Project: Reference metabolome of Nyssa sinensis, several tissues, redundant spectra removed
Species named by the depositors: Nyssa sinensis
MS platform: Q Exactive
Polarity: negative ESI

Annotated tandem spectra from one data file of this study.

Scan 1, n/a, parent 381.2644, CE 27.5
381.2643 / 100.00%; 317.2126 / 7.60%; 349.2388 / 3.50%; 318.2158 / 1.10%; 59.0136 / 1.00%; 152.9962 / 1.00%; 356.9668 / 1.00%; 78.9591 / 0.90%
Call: The ion is C22H37O5-.
Fragment ions: 59.0136 = C2H3O2-; 317.2126 = C20H29O3- (loss of C2H8O2); 349.2388 = C21H33O4- (loss of CH4O); 381.2643 = C22H37O5- precursor

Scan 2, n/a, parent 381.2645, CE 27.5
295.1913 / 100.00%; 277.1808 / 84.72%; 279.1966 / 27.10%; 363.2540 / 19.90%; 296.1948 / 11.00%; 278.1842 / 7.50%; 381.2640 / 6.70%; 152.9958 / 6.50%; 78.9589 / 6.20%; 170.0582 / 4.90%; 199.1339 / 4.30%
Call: Ion C22H37O5-, likely [M-H]- of C22H38O5; structure open.
Fragment ions: 199.1339 = C11H19O3-; 277.1808 = C17H25O3-; 279.1966 = C17H27O3-; 295.1913 = C17H27O4- (loss of C5H10O); 363.2540 = C22H35O4- (loss of H2O); 381.2640 = C22H37O5- precursor

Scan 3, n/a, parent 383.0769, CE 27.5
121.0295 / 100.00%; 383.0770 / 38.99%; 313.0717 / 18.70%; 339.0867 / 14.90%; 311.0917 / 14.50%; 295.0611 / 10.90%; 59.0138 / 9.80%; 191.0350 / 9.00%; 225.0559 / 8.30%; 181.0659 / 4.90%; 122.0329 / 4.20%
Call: The ion is C20H15O8-.
Fragment ions: 59.0138 = C2H3O2-; 121.0295 = C7H5O2-; 181.0659 = C13H9O-; 191.0350 = C10H7O4-; 225.0559 = C14H9O3-; 295.0611 = C17H11O5- (loss of C3H4O3); 313.0717 = C17H13O6- (loss of C3H2O2); 383.0770 = C20H15O8- precursor

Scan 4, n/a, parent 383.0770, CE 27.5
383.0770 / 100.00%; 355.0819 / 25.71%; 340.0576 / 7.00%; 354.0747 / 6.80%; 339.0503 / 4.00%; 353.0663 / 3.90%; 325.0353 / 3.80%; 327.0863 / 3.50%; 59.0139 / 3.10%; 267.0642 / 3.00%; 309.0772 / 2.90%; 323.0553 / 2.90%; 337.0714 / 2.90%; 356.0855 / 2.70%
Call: The ion is C20H15O8-.
Fragment ions: 59.0139 = C2H3O2-; 309.0772 = C18H13O5- (loss of C2H2O3); 325.0353 = C17H9O7- (loss of C3H6O); 337.0714 = C19H13O6- (loss of CH2O2); 353.0663 = C19H13O7- (loss of CH2O); 354.0747 = C19H14O7-•; 355.0819 = C19H15O7- (loss of CO); 383.0770 = C20H15O8- precursor

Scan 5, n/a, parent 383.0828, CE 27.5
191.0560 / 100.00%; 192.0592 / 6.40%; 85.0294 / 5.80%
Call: Ion formula probably C13H19O13-.
Fragment ions: 85.0294 = C4H5O2-; 191.0560 = C7H11O6-

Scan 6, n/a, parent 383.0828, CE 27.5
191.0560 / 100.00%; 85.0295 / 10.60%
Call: Ion formula probably C13H19O13-.
Fragment ions: 85.0295 = C4H5O2-; 191.0560 = C7H11O6-

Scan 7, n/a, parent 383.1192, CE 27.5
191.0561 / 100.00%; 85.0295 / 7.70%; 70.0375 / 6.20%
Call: The ion is C14H23O12-. Likely class: Organooxygen compounds.
Fragment ions: 85.0295 = C4H5O2-; 191.0561 = C7H11O6-

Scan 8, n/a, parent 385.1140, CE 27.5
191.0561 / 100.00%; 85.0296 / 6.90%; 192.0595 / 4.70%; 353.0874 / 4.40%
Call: Ion C17H21O10-, likely [M-H]- of C17H22O10; structure open.
Fragment ions: 85.0296 = C4H5O2-; 191.0561 = C7H11O6-; 353.0874 = C16H17O9- (loss of CH4O)

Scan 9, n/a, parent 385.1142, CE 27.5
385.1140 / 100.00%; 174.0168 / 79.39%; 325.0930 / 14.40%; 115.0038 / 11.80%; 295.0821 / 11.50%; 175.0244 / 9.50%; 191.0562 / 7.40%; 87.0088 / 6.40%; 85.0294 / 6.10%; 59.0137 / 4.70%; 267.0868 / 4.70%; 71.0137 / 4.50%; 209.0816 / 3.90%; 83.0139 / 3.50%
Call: The ion is C17H21O10-.
Fragment ions: 59.0137 = C2H3O2-; 71.0137 = C3H3O2-; 83.0139 = C4H3O2-; 85.0294 = C4H5O2-; 87.0088 = C3H3O3-; 115.0038 = C4H3O4-; 174.0168 = C6H6O6-•; 175.0244 = C6H7O6-; 191.0562 = C7H11O6-; 209.0816 = C11H13O4-; 295.0821 = C14H15O7- (loss of C3H6O3); 325.0930 = C15H17O8- (loss of C2H4O2); 385.1140 = C17H21O10- precursor

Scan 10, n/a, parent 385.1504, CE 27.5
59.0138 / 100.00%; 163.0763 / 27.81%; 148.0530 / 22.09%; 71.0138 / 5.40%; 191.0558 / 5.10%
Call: The ion is C18H25O9-.
Fragment ions: 59.0138 = C2H3O2-; 71.0138 = C3H3O2-; 148.0530 = C9H8O2-•; 163.0763 = C10H11O2-; 191.0558 = C7H11O6-
Candidates for C16H22O7 [M+CH3COO]-, with the chance of each: Eugenyl glucoside, C=CCc1ccc(OC2OC(CO)C(O)C(O)C2O)c(OC)c1, p=18%; not listed, p=82%

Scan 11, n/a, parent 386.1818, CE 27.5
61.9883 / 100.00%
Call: The ion is C18H28NO8-.

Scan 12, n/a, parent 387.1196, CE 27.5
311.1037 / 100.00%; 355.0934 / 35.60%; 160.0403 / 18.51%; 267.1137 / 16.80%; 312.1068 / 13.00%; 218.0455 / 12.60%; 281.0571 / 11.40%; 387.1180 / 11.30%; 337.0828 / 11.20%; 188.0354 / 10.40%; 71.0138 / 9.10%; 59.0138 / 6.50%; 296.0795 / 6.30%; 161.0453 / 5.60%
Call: Ion C19H19N2O7-, likely [M-H]- of C19H20N2O7; structure open.
Fragment ions: 59.0138 = C2H3O2-; 71.0138 = C3H3O2-; 160.0403 = C9H6NO2-; 188.0354 = C10H6NO3-; 218.0455 = C11H8NO4-; 267.1137 = C16H15N2O2-; 281.0571 = C15H9N2O4-; 311.1037 = C17H15N2O4- (loss of C2H4O3); 337.0828 = C18H13N2O5- (loss of CH6O2); 355.0934 = C18H15N2O6- (loss of CH4O); 387.1180 = C19H19N2O7- precursor

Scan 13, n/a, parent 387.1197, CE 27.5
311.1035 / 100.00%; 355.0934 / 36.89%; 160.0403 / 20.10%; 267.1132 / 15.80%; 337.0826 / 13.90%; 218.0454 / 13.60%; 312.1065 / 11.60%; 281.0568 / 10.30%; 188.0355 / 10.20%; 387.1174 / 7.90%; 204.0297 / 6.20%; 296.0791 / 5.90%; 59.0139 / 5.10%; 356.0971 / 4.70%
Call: Ion C19H19N2O7-, likely [M-H]- of C19H20N2O7; structure open.
Fragment ions: 59.0139 = C2H3O2-; 160.0403 = C9H6NO2-; 188.0355 = C10H6NO3-; 204.0297 = C10H6NO4-; 218.0454 = C11H8NO4-; 281.0568 = C15H9N2O4-; 296.0791 = C13H14NO7- (loss of C6H5N); 311.1035 = C17H15N2O4- (loss of C2H4O3); 337.0826 = C18H13N2O5- (loss of CH6O2); 355.0934 = C18H15N2O6- (loss of CH4O); 387.1174 = C19H19N2O7- precursor

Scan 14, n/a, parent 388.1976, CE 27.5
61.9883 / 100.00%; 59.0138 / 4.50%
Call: The ion is C18H30NO8-.
Fragment ions: 59.0138 = C2H3O2-

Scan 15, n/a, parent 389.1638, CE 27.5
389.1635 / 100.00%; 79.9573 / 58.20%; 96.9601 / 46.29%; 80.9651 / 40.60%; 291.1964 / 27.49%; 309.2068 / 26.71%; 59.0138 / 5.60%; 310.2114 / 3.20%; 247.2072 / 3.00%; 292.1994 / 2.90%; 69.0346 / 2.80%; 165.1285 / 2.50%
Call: The ion is C18H29O7S-.
Fragment ions: 59.0138 = C2H3O2-; 69.0346 = C4H5O-; 80.9651 = HO3S-; 96.9601 = HO4S-; 165.1285 = C11H17O-; 247.2072 = C17H27O-; 291.1964 = C18H27O3- (loss of H2O4S); 309.2068 = C18H29O4- (loss of SO3); 389.1635 = C18H29O7S- precursor

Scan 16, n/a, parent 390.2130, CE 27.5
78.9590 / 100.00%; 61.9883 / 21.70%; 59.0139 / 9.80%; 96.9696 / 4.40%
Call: No confident match or formula.

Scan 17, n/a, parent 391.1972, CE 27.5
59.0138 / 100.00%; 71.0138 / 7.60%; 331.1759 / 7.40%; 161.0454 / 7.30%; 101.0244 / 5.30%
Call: The ion is C18H31O9-.
Fragment ions: 59.0138 = C2H3O2-; 71.0138 = C3H3O2-; 101.0244 = C4H5O3-; 161.0454 = C6H9O5-; 331.1759 = C16H27O7- (loss of C2H4O2)

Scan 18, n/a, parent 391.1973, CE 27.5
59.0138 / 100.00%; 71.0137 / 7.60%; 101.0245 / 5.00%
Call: The ion is C18H31O9-.
Fragment ions: 59.0138 = C2H3O2-; 71.0137 = C3H3O2-; 101.0245 = C4H5O3-

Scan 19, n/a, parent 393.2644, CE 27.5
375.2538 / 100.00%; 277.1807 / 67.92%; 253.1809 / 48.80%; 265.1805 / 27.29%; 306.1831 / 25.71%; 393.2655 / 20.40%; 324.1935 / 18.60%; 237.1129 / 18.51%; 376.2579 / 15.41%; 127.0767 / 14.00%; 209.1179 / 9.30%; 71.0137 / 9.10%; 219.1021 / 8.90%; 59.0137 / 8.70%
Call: Ion C23H37O5-, likely [M-H]- of C23H38O5; structure open.
Fragment ions: 59.0137 = C2H3O2-; 71.0137 = C3H3O2-; 127.0767 = C7H11O2-; 209.1179 = C12H17O3-; 237.1129 = C13H17O4-; 253.1809 = C15H25O3-; 265.1805 = C16H25O3-; 277.1807 = C17H25O3-; 375.2538 = C23H35O4- (loss of H2O); 393.2655 = C23H37O5- precursor
Candidates for C23H38O5 [M-H]-, with the chance of each: CC(C)=CCC(C)(C)C(O)C=CC1C(O)CC(=O)C1CCCCCCC(=O)O, p=6%; CC(C)=CCC(C)(C)C(O)C=CC1C(O)CC2OC(CCCCC(=O)O)CC21, p=4%; not listed, p=90%

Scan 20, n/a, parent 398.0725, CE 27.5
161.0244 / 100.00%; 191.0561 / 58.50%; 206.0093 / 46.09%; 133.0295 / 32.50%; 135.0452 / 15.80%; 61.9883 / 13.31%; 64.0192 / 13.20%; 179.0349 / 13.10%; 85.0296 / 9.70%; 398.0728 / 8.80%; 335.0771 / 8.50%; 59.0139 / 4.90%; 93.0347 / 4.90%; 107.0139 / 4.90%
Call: The ion is C16H16NO11-. Likely class: Organooxygen compounds.
Fragment ions: 59.0139 = C2H3O2-; 64.0192 = C4H2N-; 85.0296 = C4H5O2-; 93.0347 = C6H5O-; 133.0295 = C8H5O2-; 135.0452 = C8H7O2-; 161.0244 = C9H5O3-; 179.0349 = C9H7O4-; 191.0561 = C7H11O6-; 398.0728 = C16H16NO11- precursor
